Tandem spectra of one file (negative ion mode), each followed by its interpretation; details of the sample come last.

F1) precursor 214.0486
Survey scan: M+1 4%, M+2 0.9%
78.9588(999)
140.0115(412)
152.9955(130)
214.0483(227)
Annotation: The ion is C5H13NO6P-. Likely class: Glycerophospholipids. Estimated probability 1.00. It comes off at 0.7 min. Collision energy 35.
Fragment ions: 214.0483 C5H13NO6P- precursor | 152.9955 C3H6O5P- (C2H7NO lost) | 140.0115 C2H7NO4P- (C3H6O2 lost) | 78.9588 O3P-

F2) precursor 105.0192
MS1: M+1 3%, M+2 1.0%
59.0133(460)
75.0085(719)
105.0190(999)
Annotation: The ion is C3H5O4-. Likely class: Organooxygen compounds. Estimated probability 0.99. It comes off at 0.8 min. Collision energy 35.
Fragment ions: 105.0190 C3H5O4- precursor | 75.0085 C2H3O3- (CH2O lost) | 59.0133 C2H3O2- (CH2O2 lost)

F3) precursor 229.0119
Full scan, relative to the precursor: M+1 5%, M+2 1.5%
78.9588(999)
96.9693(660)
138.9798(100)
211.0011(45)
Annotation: The ion is C5H10O8P-. Estimated probability 1.00. It comes off at 0.7 min. Collision energy 35.
Fragment ions: 211.0011 C5H8O7P- (H2O lost) | 138.9798 C2H4O5P- (C3H6O3 lost) | 96.9693 H2O4P- | 78.9588 O3P-

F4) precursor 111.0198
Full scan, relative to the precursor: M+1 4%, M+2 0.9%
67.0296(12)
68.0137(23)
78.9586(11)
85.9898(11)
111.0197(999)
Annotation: The ion is C4H3N2O2-. May be an in-source fragment. Estimated probability 0.92. It comes off at 1.2 min. Collision energy 35.
Fragment ions: 111.0197 C4H3N2O2- precursor | 68.0137 C3H2NO- (HNCO lost) | 67.0296 C3H3N2- (CO2 lost)

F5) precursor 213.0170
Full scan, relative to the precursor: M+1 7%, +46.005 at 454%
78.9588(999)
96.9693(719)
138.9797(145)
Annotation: The ion is C5H10O7P-. Estimated probability 1.00. It comes off at 0.8 min. Collision energy 35.
Fragment ions: 138.9797 C2H4O5P- (C3H6O2 lost) | 96.9693 H2O4P- | 78.9588 O3P-

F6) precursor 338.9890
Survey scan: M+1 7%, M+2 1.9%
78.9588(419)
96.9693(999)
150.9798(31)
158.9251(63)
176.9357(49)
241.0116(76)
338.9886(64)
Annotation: Ion C6H13O12P2-, likely [M-H]- of C6H14O12P2; structure open. Likely class: Organooxygen compounds. Estimated probability 0.99. It comes off at 0.9 min. Collision energy 35.
Fragment ions: 338.9886 C6H13O12P2- precursor | 241.0116 C6H10O8P- (H3PO4 lost) | 96.9693 H2O4P- | 78.9588 O3P-
Ranked candidates for C6H14O12P2 [M-H]-: 30% Fosfructose, O=P(O)(O)OCC1OC(O)(COP(=O)(O)O)C(O)C1O | 14% 1,6-di-O-phosphono-fructose, O=C(COP(=O)(O)O)C(O)C(O)C(O)COP(=O)(O)O | 13% Fructose 2,6-bisphosphate, O=P(O)(O)OCC1OC(CO)(OP(=O)(O)O)C(O)C1O | 43% not listed

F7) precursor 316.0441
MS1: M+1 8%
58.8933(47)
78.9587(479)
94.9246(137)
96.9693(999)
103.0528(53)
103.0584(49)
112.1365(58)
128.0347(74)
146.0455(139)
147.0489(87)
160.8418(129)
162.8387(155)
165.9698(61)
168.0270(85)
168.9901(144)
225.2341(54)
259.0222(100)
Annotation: Ion C8H15NO10P-, likely [M-H]- of C8H16NO10P; structure open. Estimated probability 0.97. It comes off at 0.8 min. Collision energy 35.
Fragment ions: 259.0222 C6H12O9P- (C2H3NO lost) | 168.9901 C3H6O6P- | 146.0455 C5H8NO4- | 128.0347 C5H6NO3- | 96.9693 H2O4P- | 78.9587 O3P-

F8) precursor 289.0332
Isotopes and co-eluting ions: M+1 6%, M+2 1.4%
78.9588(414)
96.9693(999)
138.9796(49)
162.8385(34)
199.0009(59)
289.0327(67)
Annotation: Ion C7H14O10P-, likely [M-H]- of C7H15O10P; structure open. Likely class: Organooxygen compounds. Estimated probability 0.99. It comes off at 0.8 min. Collision energy 35.
Fragment ions: 289.0327 C7H14O10P- precursor | 199.0009 C4H8O7P- (C3H6O3 lost) | 138.9796 C2H4O5P- | 96.9693 H2O4P- | 78.9588 O3P-
Ranked candidates for C7H15O10P [M-H]-: 49% Sedoheptulose 7-phosphate, O=C(CO)C(O)C(O)C(O)C(O)COP(=O)(O)O | 4% O=P(O)(O)OCC1OC(O)(CO)C(O)C(O)C1O | 47% not listed

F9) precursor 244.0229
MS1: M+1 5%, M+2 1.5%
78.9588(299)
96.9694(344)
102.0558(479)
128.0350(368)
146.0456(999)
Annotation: Best ion formula, uncertain: C5H11NO8P-. Likely class: Carboxylic acids and derivatives. Estimated probability 0.72. It comes off at 0.7 min. Collision energy 35.
Fragment ions: 146.0456 C5H8NO4- (H3PO4 lost) | 128.0350 C5H6NO3- | 102.0558 C4H8NO2- | 96.9694 H2O4P- | 78.9588 O3P-

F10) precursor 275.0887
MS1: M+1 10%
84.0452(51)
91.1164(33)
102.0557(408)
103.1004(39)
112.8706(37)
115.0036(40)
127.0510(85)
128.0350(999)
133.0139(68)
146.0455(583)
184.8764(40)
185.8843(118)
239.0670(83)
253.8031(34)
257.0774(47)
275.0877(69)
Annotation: The ion is C10H15N2O7-. Likely class: Carboxylic acids and derivatives. Estimated probability 1.00. It comes off at 0.9 min. Collision energy 35.
Fragment ions: 275.0877 C10H15N2O7- precursor | 257.0774 C10H13N2O6- (H2O lost) | 239.0670 C10H11N2O5- (2 H2O lost) | 146.0455 C5H8NO4- | 133.0139 C4H5O5- | 128.0350 C5H6NO3- | 127.0510 C5H7N2O2- | 102.0557 C4H8NO2- | 84.0452 C4H6NO-

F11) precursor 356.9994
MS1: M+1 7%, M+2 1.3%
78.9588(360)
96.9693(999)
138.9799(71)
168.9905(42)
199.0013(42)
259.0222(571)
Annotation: The ion is C6H15O13P2-. Estimated probability 0.99. It comes off at 0.7 min. Collision energy 35.
Fragment ions: 259.0222 C6H12O9P- (H3PO4 lost) | 199.0013 C4H8O7P- | 168.9905 C3H6O6P- | 138.9799 C2H4O5P- | 96.9693 H2O4P- | 78.9588 O3P-

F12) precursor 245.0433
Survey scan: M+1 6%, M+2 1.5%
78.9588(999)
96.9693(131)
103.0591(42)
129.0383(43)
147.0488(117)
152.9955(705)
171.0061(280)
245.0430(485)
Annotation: The ion is C6H14O8P-. Estimated probability 1.00. It comes off at 0.7 min. Collision energy 35.
Fragment ions: 245.0430 C6H14O8P- precursor | 171.0061 C3H8O6P- (C3H6O2 lost) | 152.9955 C3H6O5P- (C3H8O3 lost) | 96.9693 H2O4P- | 78.9588 O3P-

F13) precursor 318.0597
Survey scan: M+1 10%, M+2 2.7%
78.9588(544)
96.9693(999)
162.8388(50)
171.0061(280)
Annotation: The ion is C8H17NO10P-. Estimated probability 0.98. It comes off at 0.8 min. Collision energy 35.
Fragment ions: 171.0061 C3H8O6P- | 96.9693 H2O4P- | 78.9588 O3P-

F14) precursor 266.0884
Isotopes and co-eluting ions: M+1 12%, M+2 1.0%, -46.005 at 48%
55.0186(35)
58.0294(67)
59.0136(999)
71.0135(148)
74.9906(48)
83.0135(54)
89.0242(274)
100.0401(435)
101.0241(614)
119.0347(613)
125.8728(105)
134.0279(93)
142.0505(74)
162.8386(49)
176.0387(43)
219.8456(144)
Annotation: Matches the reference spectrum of N-acetylglucosamine. Formula C8H15NO6, ion [M+HCOO]-, structure CC(O)=NC1C(O)OC(CO)C(O)C1O. The spectrum does not separate it from N-Acetyl-D-Mannosamine (CC(=O)NC(C=O)C(O)C(O)C(O)CO). Belongs to Organic oxygen compounds / Organooxygen compounds. It comes off at 0.8 min. Collision energy 35.
Fragment ions: 142.0505 C6H8NO3- | 119.0347 C4H7O4- | 101.0241 C4H5O3- | 100.0401 C4H6NO2- | 89.0242 C3H5O3- | 83.0135 C4H3O2- | 71.0135 C3H3O2- | 59.0136 C2H3O2- | 58.0294 C2H4NO- | 55.0186 C3H3O-

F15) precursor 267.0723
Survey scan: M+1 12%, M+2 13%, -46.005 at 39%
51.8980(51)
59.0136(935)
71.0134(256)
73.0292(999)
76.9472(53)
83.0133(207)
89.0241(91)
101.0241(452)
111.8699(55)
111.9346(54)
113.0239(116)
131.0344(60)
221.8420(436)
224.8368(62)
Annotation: The ion is C9H15O9-. Estimated probability 1.00. It comes off at 1.2 min. Collision energy 35.
Fragment ions: 131.0344 C5H7O4- | 113.0239 C5H5O3- | 101.0241 C4H5O3- | 89.0241 C3H5O3- | 83.0133 C4H3O2- | 73.0292 C3H5O2- | 71.0134 C3H3O2- | 59.0136 C2H3O2-

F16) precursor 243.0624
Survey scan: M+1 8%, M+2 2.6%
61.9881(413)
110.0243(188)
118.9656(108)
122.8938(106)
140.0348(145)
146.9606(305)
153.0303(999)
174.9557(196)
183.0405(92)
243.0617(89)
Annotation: The ion is C9H11N2O6-. Estimated probability 1.00. It comes off at 1.2 min. Collision energy 35.
Fragment ions: 243.0617 C9H11N2O6- precursor | 183.0405 C7H7N2O4- (C2H4O2 lost) | 153.0303 C6H5N2O3- (C3H6O3 lost) | 140.0348 C6H6NO3- | 110.0243 C5H4NO2-

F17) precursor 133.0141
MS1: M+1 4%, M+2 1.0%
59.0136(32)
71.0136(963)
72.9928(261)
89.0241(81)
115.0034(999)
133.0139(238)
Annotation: The ion is C4H5O5-. Likely class: Hydroxy acids and derivatives. Estimated probability 1.00. It comes off at 0.9 min. Collision energy 35.
Fragment ions: 133.0139 C4H5O5- precursor | 115.0034 C4H3O4- (H2O lost) | 89.0241 C3H5O3- (CO2 lost) | 72.9928 C2HO3- (C2H4O2 lost) | 71.0136 C3H3O2- (CH2O3 lost)

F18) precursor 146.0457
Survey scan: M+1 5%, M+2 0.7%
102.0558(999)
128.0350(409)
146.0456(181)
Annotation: The ion is C5H8NO4-. Likely class: Carboxylic acids and derivatives. Estimated probability 1.00. It comes off at 0.7 min. Collision energy 35.
Fragment ions: 146.0456 C5H8NO4- precursor | 128.0350 C5H6NO3- (H2O lost) | 102.0558 C4H8NO2- (CO2 lost)

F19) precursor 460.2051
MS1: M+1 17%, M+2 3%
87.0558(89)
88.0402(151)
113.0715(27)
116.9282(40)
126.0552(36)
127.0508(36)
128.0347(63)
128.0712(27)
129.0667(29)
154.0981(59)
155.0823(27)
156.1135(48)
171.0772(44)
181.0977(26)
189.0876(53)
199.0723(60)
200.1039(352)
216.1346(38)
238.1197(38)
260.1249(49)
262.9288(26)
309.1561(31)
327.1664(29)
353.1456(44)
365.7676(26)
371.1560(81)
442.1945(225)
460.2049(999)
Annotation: The ion is C18H30N5O9-. Likely class: Carboxylic acids and derivatives. Estimated probability 1.00. It comes off at 0.9 min. Collision energy 35.
Fragment ions: 460.2049 C18H30N5O9- precursor | 442.1945 C18H28N5O8- (H2O lost) | 371.1560 C15H23N4O7- (C3H7NO2 lost) | 353.1456 C15H21N4O6- | 309.1561 C14H21N4O4- | 260.1249 C10H18N3O5- | 238.1197 C11H16N3O3- | 216.1346 C9H18N3O3- | 200.1039 C8H14N3O3- | 199.0723 C8H11N2O4- | 189.0876 C7H13N2O4- | 181.0977 C9H13N2O2- | 171.0772 C7H11N2O3- | 156.1135 C7H14N3O- | 155.0823 C7H11N2O2- | 154.0981 C7H12N3O- | 129.0667 C5H9N2O2- | 128.0712 C6H10NO2- | 128.0347 C5H6NO3- | 127.0508 C5H7N2O2- | 126.0552 C6H8NO2- | 113.0715 C5H9N2O- | 88.0402 C3H6NO2- | 87.0558 C3H7N2O-

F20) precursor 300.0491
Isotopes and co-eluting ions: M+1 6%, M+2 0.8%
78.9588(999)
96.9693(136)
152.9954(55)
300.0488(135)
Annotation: Ion C8H15NO9P-, likely [M-H]- of C8H16NO9P; structure open. Estimated probability 0.97. It comes off at 0.7 min. Collision energy 35.
Fragment ions: 300.0488 C8H15NO9P- precursor | 152.9954 C3H6O5P- | 96.9693 H2O4P- | 78.9588 O3P-
Ranked candidates for C8H16NO9P [M-H]-: 14% N-Acetyl-glucosamine 1-phosphate, CC(=O)NC1C(OP(=O)(O)O)OC(CO)C(O)C1O | 8% CC(=O)NC1C(O)C(CO)OC(OP(=O)(O)O)C1O | 7% CC(=O)NC1C(O)OC(CO)C(O)C1OP(=O)(O)O | 6% COC1OC(OP(=O)(O)O)C(NC(C)=O)C(O)C1O | 4% PS 2:0, CC(=O)OCC(O)COP(=O)(O)OCC(N)C(=O)O | 61% not listed

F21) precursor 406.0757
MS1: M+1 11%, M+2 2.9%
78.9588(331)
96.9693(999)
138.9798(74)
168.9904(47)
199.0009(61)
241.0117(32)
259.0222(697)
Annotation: The ion is C11H21NO13P-. Estimated probability 0.94. It comes off at 0.8 min. Collision energy 35.
Fragment ions: 259.0222 C6H12O9P- | 199.0009 C4H8O7P- | 168.9904 C3H6O6P- | 138.9798 C2H4O5P- | 96.9693 H2O4P- | 78.9588 O3P-

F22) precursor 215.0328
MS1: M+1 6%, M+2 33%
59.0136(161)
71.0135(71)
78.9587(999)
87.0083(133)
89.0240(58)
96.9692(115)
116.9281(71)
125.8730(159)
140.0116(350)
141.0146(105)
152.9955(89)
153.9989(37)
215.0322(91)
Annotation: Ion C5H12O7P-, likely [M-H]- of C5H13O7P; structure open. Estimated probability 0.97. It comes off at 0.7 min. Collision energy 35.
Fragment ions: 215.0322 C5H12O7P- precursor | 152.9955 C3H6O5P- (C2H6O2 lost) | 96.9692 H2O4P- | 89.0240 C3H5O3- | 87.0083 C3H3O3- | 78.9587 O3P- | 71.0135 C3H3O2- | 59.0136 C2H3O2-
Ranked candidates for C5H13O7P [M-H]-: 30% 2-C-Methylerythritol 4-phosphate, CC(O)(CO)C(O)COP(=O)(O)O | 8% 1-hydroxy-pentane-3,4-diol-5-phosphate, O=P(O)(O)OCC(O)C(O)CCO | 7% [2-hydroxy-3-(2-hydroxyethoxy)propyl] dihydrogen phosphate, O=P(O)(O)OCC(O)COCCO | 5% 2,3-dihydroxypropyl 2-hydroxyethyl hydrogen phosphate, O=P(O)(OCCO)OCC(O)CO | 50% not listed

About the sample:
Source: Vibrio cholerae
MS platform: Thermo Fusion Orbitrap
Strain: N16961 background
Method: rp neg
Material: bacterial cells
Sample: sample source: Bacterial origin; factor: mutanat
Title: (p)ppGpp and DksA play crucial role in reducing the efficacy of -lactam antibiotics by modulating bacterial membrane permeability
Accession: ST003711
